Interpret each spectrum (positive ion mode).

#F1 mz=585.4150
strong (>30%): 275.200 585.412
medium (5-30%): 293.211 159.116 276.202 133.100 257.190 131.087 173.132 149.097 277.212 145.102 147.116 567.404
Composition C36H57O6+; not identified further. Confidence 0.95. It comes off at 8.1 min.

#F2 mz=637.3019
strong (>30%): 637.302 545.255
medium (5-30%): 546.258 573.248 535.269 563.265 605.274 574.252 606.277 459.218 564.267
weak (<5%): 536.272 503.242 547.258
Peaks explained: 573.248 C35H33N4O4+, 545.255 C34H33N4O3+. Ion C37H41N4O6+, likely [M+H]+ of C37H40N4O6; structure open. Class: Tetrapyrroles and derivatives. Confidence 0.95. It comes off at 9.7 min.
Candidates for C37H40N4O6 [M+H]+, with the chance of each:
C=Cc1c(C)c2cc3[nH]c(cc4nc(c(CC(=O)OC)c5nc(cc1[nH]2)C(C)=C5C(=O)OC)C(CCC(=O)OC)C4C)c(C)c3C=C, p=33%
C=Cc1cc2cc3[nH]c(cc4nc(cc5nc(cc1[nH]2)C(C)=C5CCC(=O)OC)C(CCC(=O)OC)=C4C)c(C)c3CCC(=O)OC, p=3%
not listed, p=64%

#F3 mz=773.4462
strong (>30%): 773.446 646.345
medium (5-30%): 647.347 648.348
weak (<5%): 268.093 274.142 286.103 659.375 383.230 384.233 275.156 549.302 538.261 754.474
Ion C42H62N4NaO8+, likely [M+Na]+ of C42H62N4O8; structure open. Confidence 0.94. It comes off at 6.9 min.
Candidates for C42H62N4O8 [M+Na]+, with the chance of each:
C#CCCCC1OC(=O)C(C(C)CC)N(C)C(=O)C2CCCN2C(=O)C(Cc2ccccc2)OC(=O)C(C(C)CC)N(C)C(=O)C(C(C)C)NC(=O)C1C (in silico), p=22%
not listed, p=78%

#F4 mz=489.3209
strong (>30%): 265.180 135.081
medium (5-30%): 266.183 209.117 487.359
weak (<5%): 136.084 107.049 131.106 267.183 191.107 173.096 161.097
Fragment formulas: 265.180 C16H25O3+, 209.117 C12H17O3+, 135.081 C9H11O+. Ion C29H45O6+, likely [M+H]+ of C29H44O6; structure open. Confidence 0.99. It comes off at 6.8 min.
Candidates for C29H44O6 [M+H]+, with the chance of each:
CCCCOCC(O)COc1ccc(C(C)(C)c2ccc(OCC(O)COCCCC)cc2)cc1, p=30%
CC(C)COCC(O)COc1ccc(C(C)(C)c2ccc(OCC(O)COCC(C)C)cc2)cc1 (in silico), p=8%
not listed, p=62%

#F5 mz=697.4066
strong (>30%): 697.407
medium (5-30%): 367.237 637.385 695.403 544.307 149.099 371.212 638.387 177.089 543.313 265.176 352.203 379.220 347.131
No confident match or formula. It comes off at 7.7 min.

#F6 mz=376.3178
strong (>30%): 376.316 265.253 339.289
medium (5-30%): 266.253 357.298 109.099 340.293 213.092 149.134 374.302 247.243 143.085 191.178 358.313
Composition C22H43NNaO2+; not identified further. This ion alone may not settle the call. Confidence 0.94. It comes off at 8.1 min.

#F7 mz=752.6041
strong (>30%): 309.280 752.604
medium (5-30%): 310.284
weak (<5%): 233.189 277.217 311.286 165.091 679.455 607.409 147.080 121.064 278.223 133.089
Fragment formulas: 309.280 C20H37O2+, 233.189 C16H25O+. Ion C44H82NO8+, likely [M+NH4]+ of C44H78O8; structure open. Confidence 0.92. It comes off at 12.4 min.
Candidates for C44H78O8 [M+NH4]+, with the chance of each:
CCCCCCCCC=CCCCCCCCC(=O)OCCOCCOCCOCCOCCOCCOc1ccc(CCCCCCCC)cc1 (in silico), p=20%
not listed, p=80%

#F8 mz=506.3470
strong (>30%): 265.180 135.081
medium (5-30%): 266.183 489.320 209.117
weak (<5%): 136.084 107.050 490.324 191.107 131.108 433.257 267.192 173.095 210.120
Fragments: 265.180 C16H25O3+, 135.081 C9H11O+. Ion C29H48NO6+, likely [M+NH4]+ of C29H44O6; structure open. Confidence 1.00. It comes off at 6.8 min.
Candidates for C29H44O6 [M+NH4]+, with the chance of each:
CCCCOCC(O)COc1ccc(C(C)(C)c2ccc(OCC(O)COCCCC)cc2)cc1, p=30%
CC(C)COCC(O)COc1ccc(C(C)(C)c2ccc(OCC(O)COCC(C)C)cc2)cc1 (in silico), p=7%
not listed, p=63%

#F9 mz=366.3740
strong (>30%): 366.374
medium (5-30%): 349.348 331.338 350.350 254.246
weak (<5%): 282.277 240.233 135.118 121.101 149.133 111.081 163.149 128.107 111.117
Ion C24H48NO+, likely [M+H]+ of C24H47NO; structure open. Confidence 0.79. It comes off at 11.0 min.

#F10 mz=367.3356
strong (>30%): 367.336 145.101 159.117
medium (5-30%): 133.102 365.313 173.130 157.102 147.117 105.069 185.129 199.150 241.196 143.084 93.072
Fragment formulas: 159.117 C12H15+, 145.101 C11H13+. Composition C27H43+; not identified further. Confidence 0.99. It comes off at 9.1 min.

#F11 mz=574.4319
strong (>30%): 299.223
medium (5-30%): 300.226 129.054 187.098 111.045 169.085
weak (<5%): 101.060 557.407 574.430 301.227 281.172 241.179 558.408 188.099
Ion C31H60NO8+, likely [M+NH4]+ of C31H56O8; structure open. Confidence 0.92. It comes off at 10.2 min.

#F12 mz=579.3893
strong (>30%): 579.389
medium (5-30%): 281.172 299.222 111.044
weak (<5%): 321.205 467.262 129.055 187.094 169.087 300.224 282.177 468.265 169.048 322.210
Peaks explained: 299.222 C17H31O4+, 281.172 C14H26NaO4+, 111.044 C6H7O2+. Ion C31H56NaO8+, likely [M+Na]+ of C31H56O8; structure open. Confidence 0.98. It comes off at 10.2 min.

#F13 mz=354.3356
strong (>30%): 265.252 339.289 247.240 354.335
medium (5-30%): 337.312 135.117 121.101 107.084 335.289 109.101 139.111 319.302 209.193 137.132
Fragments: 337.312 C22H41O2+, 265.252 C18H33O+, 135.117 C10H15+, 121.101 C9H13+. Composition C22H44NO2+; not identified further. Confidence 0.96. It comes off at 8.1 min.

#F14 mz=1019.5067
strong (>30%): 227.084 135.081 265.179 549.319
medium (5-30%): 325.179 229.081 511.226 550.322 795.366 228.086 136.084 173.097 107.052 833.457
Not annotated. It comes off at 9.0 min.

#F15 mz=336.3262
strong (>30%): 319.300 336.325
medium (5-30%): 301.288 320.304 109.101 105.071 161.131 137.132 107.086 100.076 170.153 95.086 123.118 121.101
Best ion formula, uncertain: C22H42NO+. Confidence 0.63. It comes off at 9.3 min.

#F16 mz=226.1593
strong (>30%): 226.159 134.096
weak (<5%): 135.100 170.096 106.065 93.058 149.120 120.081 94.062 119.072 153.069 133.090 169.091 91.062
Composition C16H20N+; not identified further. Confidence 0.92. It comes off at 6.7 min.

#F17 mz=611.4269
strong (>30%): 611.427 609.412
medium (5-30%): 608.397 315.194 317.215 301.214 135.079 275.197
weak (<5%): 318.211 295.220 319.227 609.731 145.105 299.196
No annotation. It comes off at 9.1 min.

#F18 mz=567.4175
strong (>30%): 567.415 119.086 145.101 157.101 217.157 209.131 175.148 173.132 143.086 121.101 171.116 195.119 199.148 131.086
Best ion formula, uncertain: C40H55O2+. Confidence 0.63. It comes off at 9.8 min.

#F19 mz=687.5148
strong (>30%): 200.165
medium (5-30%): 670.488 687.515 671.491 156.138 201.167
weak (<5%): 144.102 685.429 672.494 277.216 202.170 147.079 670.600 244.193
Level 4: C36H68N6O5 | [M+Na]+. It comes off at 9.2 min.

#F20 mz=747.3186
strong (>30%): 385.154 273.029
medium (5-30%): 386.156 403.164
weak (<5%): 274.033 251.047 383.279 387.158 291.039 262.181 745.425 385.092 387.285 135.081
Composition C40H54NaO8P2+; not identified further. Confidence 0.98. It comes off at 7.5 min.

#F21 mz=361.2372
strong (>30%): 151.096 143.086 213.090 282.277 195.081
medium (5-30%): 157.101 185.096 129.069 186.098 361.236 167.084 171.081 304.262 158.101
Composition C22H33O4+; not identified further. Confidence 0.96. It comes off at 7.9 min.
Candidates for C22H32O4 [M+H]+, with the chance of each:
CCCCOC(=O)CCC1CCC(C(=O)OCCCC)c2ccccc21, p=13%
not listed, p=87%

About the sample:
Species: Cyanobacteria
Instrument: maXis
Dataset: Cyanobacteria Plate 32 33 34
Keywords: cyanobacterial extracts
